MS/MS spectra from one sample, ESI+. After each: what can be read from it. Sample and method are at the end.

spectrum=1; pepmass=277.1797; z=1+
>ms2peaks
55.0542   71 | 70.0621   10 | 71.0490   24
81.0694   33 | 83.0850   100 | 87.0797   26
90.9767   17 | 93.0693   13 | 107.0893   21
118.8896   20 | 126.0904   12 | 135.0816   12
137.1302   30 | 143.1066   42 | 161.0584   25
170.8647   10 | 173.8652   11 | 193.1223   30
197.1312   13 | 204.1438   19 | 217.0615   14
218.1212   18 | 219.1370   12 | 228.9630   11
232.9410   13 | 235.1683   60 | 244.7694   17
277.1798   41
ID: The ion is C17H25O3+. (p = 0.99). RT 558 s.
Structure candidates for C17H24O3 [M+H]+, most likely first: cyclandelate, CC1CC(OC(=O)C(O)c2ccccc2)CC(C)(C)C1 10%; C=CCC1=C(C)C(OC(=O)C2C(C)(C)C2(C)C)CC1=O 7%; something else 83%
Peak assignments: 277.1798: C17H25O3+ precursor; 235.1683: C15H23O2+ (loss of C2H2O); 219.1370: C14H19O2+ (loss of C3H6O); 197.1312: C15H17+ (loss of C2H8O3); 193.1223: C12H17O2+ (loss of C5H8O); 161.0584: C10H9O2+; 143.1066: C8H15O2+; 93.0693: C7H9+; 87.0797: C5H11O+; 83.0850: C6H11+; 81.0694: C6H9+; 71.0490: C4H7O+; 55.0542: C4H7+

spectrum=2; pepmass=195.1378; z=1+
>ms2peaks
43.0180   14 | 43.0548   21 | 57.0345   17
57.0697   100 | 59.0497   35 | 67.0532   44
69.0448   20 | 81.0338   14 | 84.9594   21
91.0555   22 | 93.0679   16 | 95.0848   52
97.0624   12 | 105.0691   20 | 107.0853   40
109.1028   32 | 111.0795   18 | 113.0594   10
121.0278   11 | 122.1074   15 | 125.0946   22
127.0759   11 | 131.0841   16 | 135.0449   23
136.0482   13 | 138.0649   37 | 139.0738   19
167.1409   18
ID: The ion is C12H19O2+. (p = 0.98). RT 545 s.
Peak assignments: 127.0759: C7H11O2+ (loss of C5H8); 113.0594: C6H9O2+ (loss of C6H10); 111.0795: C7H11O+ (loss of C5H8O); 107.0853: C8H11+ (loss of C4H8O2); 105.0691: C8H9+ (loss of C4H10O2); 95.0848: C7H11+; 81.0338: C5H5O+; 67.0532: C5H7+; 59.0497: C3H7O+; 57.0697: C4H9+; 43.0548: C3H7+; 43.0180: C2H3O+

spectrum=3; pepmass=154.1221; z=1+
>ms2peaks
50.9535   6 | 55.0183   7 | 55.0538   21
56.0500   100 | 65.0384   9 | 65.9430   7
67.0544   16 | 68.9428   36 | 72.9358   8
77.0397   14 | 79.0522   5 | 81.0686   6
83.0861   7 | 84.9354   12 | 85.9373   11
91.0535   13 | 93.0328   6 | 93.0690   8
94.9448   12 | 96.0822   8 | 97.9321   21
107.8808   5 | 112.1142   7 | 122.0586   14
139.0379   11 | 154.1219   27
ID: The ion is C9H16NO+. (p = 0.98). RT 423 s.
Structure candidates for C9H15NO [M+H]+, most likely first: Pseudopelletierine, CN1C2CCCC1CC(=O)C2 25%; something else 75%
Peak assignments: 154.1219: C9H16NO+ precursor; 93.0690: C7H9+ (loss of C2H7NO); 91.0535: C7H7+ (loss of C2H9NO); 83.0861: C6H11+ (loss of C3H5NO); 67.0544: C5H7+ (loss of C4H9NO); 65.0384: C5H5+ (loss of C4H11NO); 56.0500: C3H6N+ (loss of C6H10O); 55.0538: C4H7+ (loss of C5H9NO); 55.0183: C3H3O+ (loss of C6H13N)

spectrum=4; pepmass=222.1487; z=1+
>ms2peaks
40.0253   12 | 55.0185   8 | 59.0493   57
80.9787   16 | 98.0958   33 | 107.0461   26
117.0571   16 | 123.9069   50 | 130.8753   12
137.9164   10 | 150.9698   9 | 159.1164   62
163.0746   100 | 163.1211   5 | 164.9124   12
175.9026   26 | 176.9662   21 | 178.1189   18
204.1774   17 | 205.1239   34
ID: The ion is C13H20NO2+. (p = 0.97). RT 465 s.
Peak assignments: 163.0746: C10H11O2+ (loss of C3H9N); 159.1164: C12H15+ (loss of CH5NO2); 117.0571: C8H7N+•; 98.0958: C6H12N+; 59.0493: C3H7O+; 55.0185: C3H3O+

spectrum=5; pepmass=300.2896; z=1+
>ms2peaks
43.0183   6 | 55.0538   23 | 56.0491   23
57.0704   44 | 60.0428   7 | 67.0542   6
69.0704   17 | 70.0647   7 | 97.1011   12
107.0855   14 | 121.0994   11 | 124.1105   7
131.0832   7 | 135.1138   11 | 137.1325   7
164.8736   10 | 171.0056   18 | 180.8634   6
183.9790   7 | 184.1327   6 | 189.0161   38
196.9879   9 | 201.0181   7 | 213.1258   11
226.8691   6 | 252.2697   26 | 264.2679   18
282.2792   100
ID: The ion is C18H38NO2+. (p = 1.00). RT 613 s.
Peak assignments: 282.2792: C18H36NO+ (loss of H2O); 264.2679: C18H34N+ (loss of 2 H2O); 137.1325: C10H17+; 107.0855: C8H11+; 97.1011: C7H13+; 70.0647: C4H8N+; 69.0704: C5H9+; 67.0542: C5H7+; 57.0704: C4H9+; 56.0491: C3H6N+; 55.0538: C4H7+; 43.0183: C2H3O+

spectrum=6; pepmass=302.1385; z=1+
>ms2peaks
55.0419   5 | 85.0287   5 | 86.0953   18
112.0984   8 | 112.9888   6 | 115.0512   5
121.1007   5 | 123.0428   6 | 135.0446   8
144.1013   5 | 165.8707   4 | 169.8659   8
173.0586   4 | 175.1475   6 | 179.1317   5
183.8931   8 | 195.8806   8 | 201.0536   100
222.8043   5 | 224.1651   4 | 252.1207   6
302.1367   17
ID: Ion C17H20NO4+, likely [M+H]+ of C17H19NO4; structure open. (p = 0.91). RT 478 s.
Peak assignments: 302.1367: C17H20NO4+ precursor; 201.0536: C12H9O3+; 173.0586: C11H9O2+; 144.1013: C7H14NO2+; 135.0446: C8H7O2+; 123.0428: C7H7O2+; 121.1007: C9H13+; 86.0953: C5H12N+; 85.0287: C4H5O2+

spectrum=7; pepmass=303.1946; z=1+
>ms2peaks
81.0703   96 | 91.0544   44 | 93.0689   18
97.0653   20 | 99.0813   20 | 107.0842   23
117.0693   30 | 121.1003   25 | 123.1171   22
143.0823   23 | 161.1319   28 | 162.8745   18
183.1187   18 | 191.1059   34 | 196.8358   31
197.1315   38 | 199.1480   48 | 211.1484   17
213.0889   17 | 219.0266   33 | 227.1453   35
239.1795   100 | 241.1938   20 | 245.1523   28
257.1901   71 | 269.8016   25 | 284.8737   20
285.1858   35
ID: The ion is C19H27O3+. (p = 1.00). RT 440 s.
Peak assignments: 257.1901: C18H25O+ (loss of CH2O2); 245.1523: C16H21O2+ (loss of C3H6O); 241.1938: C18H25+ (loss of CH2O3); 239.1795: C18H23+ (loss of CH2O2 + H2O); 211.1484: C16H19+ (loss of C3H8O3); 199.1480: C15H19+; 197.1315: C15H17+; 191.1059: C12H15O2+; 161.1319: C12H17+; 123.1171: C9H15+; 121.1003: C9H13+; 117.0693: C9H9+; 97.0653: C6H9O+; 93.0689: C7H9+; 91.0544: C7H7+; 81.0703: C6H9+

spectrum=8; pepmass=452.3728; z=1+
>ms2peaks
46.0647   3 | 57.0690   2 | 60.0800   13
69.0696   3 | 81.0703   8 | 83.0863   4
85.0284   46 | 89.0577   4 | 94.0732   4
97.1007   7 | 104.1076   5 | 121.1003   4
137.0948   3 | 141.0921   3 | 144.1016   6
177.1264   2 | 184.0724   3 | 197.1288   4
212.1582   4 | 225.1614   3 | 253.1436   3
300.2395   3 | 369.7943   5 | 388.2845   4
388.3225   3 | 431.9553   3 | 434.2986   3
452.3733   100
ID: The ion is C27H50NO4+. Class: Fatty Acyls. (p = 0.98). RT 643 s.
Peak assignments: 452.3733: C27H50NO4+ precursor; 253.1436: C14H21O4+; 177.1264: C12H17O+; 144.1016: C7H14NO2+; 137.0948: C9H13O+; 121.1003: C9H13+; 104.1076: C5H14NO+; 97.1007: C7H13+; 85.0284: C4H5O2+; 81.0703: C6H9+; 69.0696: C5H9+; 60.0800: C3H10N+; 57.0690: C4H9+; 46.0647: C2H8N+

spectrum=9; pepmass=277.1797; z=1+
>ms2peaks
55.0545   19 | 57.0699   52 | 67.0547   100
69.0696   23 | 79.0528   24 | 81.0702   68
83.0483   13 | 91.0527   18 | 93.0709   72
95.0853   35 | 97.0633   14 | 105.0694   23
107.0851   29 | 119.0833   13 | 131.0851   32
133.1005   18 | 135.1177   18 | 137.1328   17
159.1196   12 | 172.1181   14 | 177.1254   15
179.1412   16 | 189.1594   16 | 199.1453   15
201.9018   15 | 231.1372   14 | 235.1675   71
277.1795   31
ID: The ion is C17H25O3+. (p = 0.99). RT 608 s.
Peak assignments: 277.1795: C17H25O3+ precursor; 235.1675: C15H23O2+ (loss of C2H2O); 231.1372: C15H19O2+ (loss of C2H6O); 137.1328: C10H17+; 133.1005: C10H13+; 131.0851: C10H11+; 107.0851: C8H11+; 105.0694: C8H9+; 95.0853: C7H11+; 83.0483: C5H7O+; 81.0702: C6H9+; 69.0696: C5H9+; 67.0547: C5H7+; 57.0699: C4H9+; 55.0545: C4H7+

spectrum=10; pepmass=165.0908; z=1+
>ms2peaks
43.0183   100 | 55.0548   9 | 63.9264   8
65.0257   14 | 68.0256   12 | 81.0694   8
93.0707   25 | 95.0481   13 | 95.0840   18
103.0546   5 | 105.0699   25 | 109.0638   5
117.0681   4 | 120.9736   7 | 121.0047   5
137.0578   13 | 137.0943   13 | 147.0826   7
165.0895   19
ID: The ion is C10H13O2+. (p = 0.98). RT 515 s.
Peak assignments: 165.0895: C10H13O2+ precursor; 109.0638: C7H9O+ (loss of C3H4O); 105.0699: C8H9+ (loss of C2H4O2); 103.0546: C8H7+ (loss of C2H6O2); 95.0481: C6H7O+ (loss of C4H6O); 81.0694: C6H9+ (loss of C4H4O2); 55.0548: C4H7+; 43.0183: C2H3O+

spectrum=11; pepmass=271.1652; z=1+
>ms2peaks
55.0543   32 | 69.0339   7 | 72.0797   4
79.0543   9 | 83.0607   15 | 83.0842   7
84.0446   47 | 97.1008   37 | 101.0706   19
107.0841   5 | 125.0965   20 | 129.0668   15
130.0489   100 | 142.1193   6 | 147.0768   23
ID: Ion C13H23N2O4+, likely [M+H]+ of C13H22N2O4; structure open. Class: Carboxylic acids and derivatives. (p = 0.90). RT 408 s.
Peak assignments: 147.0768: C5H11N2O3+; 130.0489: C5H8NO3+; 125.0965: C8H13O+; 101.0706: C4H9N2O+; 97.1008: C7H13+; 84.0446: C4H6NO+; 83.0607: C4H7N2+; 79.0543: C6H7+; 72.0797: C4H10N+; 69.0339: C4H5O+; 55.0543: C4H7+

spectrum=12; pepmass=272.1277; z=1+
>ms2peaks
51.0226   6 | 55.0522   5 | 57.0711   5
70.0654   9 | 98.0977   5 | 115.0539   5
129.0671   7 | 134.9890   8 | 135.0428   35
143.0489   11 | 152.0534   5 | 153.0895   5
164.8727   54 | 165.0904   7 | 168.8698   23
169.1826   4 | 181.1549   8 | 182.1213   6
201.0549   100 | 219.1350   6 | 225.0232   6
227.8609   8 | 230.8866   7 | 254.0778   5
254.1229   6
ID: The ion is C16H18NO3+. Class: Benzodioxoles. (p = 0.99). RT 541 s.
Peak assignments: 201.0549: C12H9O3+ (loss of C4H9N); 165.0904: C10H13O2+; 143.0489: C10H7O+; 135.0428: C8H7O2+; 115.0539: C9H7+; 70.0654: C4H8N+; 51.0226: C4H3+

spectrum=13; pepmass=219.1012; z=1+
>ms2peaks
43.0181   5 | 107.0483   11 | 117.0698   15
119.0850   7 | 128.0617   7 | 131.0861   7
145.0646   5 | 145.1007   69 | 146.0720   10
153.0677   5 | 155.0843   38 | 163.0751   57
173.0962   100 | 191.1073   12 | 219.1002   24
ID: The ion is C13H15O3+. Class: Phenylpropanoic acids. (p = 1.00). RT 460 s.
Structure candidates for C13H16O4 [M+H-H2O]+, most likely first: Ibuprofen carboxy acid, CC(Cc1ccc(C(C)C(=O)O)cc1)C(=O)O 30%; something else 70%
Peak assignments: 219.1002: C13H15O3+ precursor; 173.0962: C12H13O+ (loss of CH2O2); 163.0751: C10H11O2+ (loss of C3H4O); 155.0843: C12H11+ (loss of CH2O2 + H2O); 146.0720: C10H10O+•; 145.1007: C11H13+ (loss of C2H2O3); 145.0646: C10H9O+ (loss of C3H6O2); 131.0861: C10H11+ (loss of C3H4O3); 119.0850: C9H11+; 117.0698: C9H9+; 107.0483: C7H7O+; 43.0181: C2H3O+

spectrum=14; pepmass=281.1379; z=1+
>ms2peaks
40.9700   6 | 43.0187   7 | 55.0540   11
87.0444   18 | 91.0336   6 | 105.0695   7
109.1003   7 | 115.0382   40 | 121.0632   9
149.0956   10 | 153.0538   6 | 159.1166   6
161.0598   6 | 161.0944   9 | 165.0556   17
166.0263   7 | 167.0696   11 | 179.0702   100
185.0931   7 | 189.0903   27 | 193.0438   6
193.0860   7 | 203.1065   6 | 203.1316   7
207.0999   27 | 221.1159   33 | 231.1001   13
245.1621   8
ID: The ion is C15H21O5+. (p = 0.99). RT 495 s.
Peak assignments: 231.1001: C14H15O3+ (loss of CH6O2); 221.1159: C13H17O3+ (loss of C2H4O2); 203.1065: C13H15O2+ (loss of C2H6O3); 193.0860: C11H13O3+ (loss of C4H8O2); 189.0903: C12H13O2+ (loss of C3H8O3); 179.0702: C10H11O3+; 167.0696: C9H11O3+; 161.0598: C10H9O2+; 159.1166: C12H15+; 153.0538: C8H9O3+; 149.0956: C10H13O+; 115.0382: C5H7O3+; 109.1003: C8H13+; 105.0695: C8H9+; 87.0444: C4H7O2+; 55.0540: C4H7+

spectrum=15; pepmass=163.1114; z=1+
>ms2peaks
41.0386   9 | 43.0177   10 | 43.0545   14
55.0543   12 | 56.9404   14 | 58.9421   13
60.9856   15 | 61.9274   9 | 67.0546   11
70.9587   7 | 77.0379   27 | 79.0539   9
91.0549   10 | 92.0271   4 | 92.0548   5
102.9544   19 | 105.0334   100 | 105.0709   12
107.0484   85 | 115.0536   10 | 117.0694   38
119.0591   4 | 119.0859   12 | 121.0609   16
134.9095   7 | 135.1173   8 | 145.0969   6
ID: The ion is C11H15O+. (p = 0.98). RT 501 s.
Peak assignments: 135.1173: C10H15+ (loss of CO); 119.0859: C9H11+ (loss of C2H4O); 117.0694: C9H9+ (loss of C2H6O); 115.0536: C9H7+ (loss of C2H8O); 107.0484: C7H7O+ (loss of C4H8); 105.0334: C7H5O+ (loss of C4H10); 91.0549: C7H7+ (loss of C4H8O); 79.0539: C6H7+ (loss of C5H8O); 77.0379: C6H5+ (loss of C5H10O); 67.0546: C5H7+ (loss of C6H8O); 55.0543: C4H7+; 43.0545: C3H7+; 43.0177: C2H3O+; 41.0386: C3H5+

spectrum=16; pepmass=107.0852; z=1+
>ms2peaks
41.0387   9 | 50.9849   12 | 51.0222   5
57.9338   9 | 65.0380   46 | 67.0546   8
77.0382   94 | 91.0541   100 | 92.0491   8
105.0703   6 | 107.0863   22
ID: The ion is C8H11+. (p = 1.00). RT 604 s.
Peak assignments: 107.0863: C8H11+ precursor; 91.0541: C7H7+ (loss of CH4); 77.0382: C6H5+ (loss of C2H6); 67.0546: C5H7+ (loss of C3H4); 65.0380: C5H5+ (loss of C3H6); 51.0222: C4H3+ (loss of C4H8); 41.0387: C3H5+ (loss of C5H6)

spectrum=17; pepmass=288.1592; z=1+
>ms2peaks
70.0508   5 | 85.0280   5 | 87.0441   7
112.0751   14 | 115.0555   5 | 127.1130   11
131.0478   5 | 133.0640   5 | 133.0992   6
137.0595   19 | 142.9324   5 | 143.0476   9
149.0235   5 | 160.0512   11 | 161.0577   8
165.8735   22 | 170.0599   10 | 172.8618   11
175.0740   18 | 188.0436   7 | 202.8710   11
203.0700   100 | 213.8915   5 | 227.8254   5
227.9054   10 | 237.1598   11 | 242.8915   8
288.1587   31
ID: Ion C17H22NO3+, likely [M+H]+ of C17H21NO3; structure open. (p = 0.96). RT 454 s.
Structure candidates for C17H21NO3 [M+H]+, most likely first: COc1cc(C=CC=CC(=O)NCC=C(C)C)ccc1O 31%; Feruperin, COc1cc(C=CC=CC(=O)N2CCCCC2)ccc1O 13%; something else 56%
Peak assignments: 288.1587: C17H22NO3+ precursor; 203.0700: C12H11O3+ (loss of C5H11N); 175.0740: C11H11O2+; 170.0599: C11H8NO+; 160.0512: C10H8O2+•; 149.0235: C8H5O3+; 137.0595: C8H9O2+; 133.0640: C9H9O+; 131.0478: C9H7O+; 112.0751: C6H10NO+; 87.0441: C4H7O2+; 85.0280: C4H5O2+

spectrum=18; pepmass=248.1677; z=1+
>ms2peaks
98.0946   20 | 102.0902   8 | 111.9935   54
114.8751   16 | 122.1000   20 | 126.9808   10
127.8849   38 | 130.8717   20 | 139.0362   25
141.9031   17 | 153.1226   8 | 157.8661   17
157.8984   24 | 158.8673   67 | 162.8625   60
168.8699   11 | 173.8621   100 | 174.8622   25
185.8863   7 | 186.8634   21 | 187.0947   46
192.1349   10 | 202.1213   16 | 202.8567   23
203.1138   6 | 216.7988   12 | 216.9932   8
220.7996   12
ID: No annotation. RT 484 s.

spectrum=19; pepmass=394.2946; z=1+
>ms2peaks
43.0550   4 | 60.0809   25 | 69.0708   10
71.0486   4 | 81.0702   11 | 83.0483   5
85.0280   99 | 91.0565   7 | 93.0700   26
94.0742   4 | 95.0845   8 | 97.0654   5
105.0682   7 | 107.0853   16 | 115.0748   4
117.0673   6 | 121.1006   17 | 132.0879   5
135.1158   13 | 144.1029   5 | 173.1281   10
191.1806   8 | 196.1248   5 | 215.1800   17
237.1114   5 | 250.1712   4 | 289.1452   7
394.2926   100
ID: The ion is C23H40NO4+. Class: Fatty Acyls. (p = 1.00). RT 583 s.
Peak assignments: 394.2926: C23H40NO4+ precursor; 237.1114: C13H17O4+; 215.1800: C16H23+; 135.1158: C10H15+; 121.1006: C9H13+; 115.0748: C6H11O2+; 107.0853: C8H11+; 97.0654: C6H9O+; 95.0845: C7H11+; 93.0700: C7H9+; 85.0280: C4H5O2+; 83.0483: C5H7O+; 81.0702: C6H9+; 71.0486: C4H7O+; 60.0809: C3H10N+; 43.0550: C3H7+

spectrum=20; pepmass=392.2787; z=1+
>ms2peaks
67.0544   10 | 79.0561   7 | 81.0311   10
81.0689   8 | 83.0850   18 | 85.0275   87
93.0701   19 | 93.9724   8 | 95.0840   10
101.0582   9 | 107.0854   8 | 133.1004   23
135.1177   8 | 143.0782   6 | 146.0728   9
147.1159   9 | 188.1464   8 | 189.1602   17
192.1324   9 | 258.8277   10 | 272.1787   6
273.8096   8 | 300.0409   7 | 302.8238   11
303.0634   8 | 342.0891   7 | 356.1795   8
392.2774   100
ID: The ion is C23H38NO4+. (p = 0.93). RT 561 s.
Peak assignments: 392.2774: C23H38NO4+ precursor; 147.1159: C11H15+; 146.0728: C10H10O+•; 133.1004: C10H13+; 107.0854: C8H11+; 93.0701: C7H9+; 85.0275: C4H5O2+; 83.0850: C6H11+; 81.0689: C6H9+; 67.0544: C5H7+

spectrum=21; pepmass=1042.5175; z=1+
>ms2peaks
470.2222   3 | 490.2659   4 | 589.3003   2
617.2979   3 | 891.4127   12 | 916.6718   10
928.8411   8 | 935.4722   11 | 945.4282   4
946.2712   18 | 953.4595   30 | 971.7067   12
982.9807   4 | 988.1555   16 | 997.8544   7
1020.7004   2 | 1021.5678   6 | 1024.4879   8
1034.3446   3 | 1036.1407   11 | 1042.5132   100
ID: Unknown. RT 429 s.

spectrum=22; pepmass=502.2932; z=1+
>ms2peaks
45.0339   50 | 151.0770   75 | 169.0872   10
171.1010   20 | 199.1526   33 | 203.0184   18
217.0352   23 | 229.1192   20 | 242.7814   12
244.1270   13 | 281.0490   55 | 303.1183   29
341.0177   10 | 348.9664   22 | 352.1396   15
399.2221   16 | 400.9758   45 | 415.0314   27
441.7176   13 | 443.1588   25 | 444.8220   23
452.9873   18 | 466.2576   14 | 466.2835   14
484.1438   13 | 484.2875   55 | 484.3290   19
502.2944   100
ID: No confident match or formula. RT 470 s.

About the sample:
Sample origin: Homo sapiens
Mass spectrometer: 6545 Q-TOF LC/MS
Dose: 5 uL injection
Method: reversed-phase LC
Data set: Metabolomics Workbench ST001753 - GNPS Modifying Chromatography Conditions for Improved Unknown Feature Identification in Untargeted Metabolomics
Tags: GNPS
Accession: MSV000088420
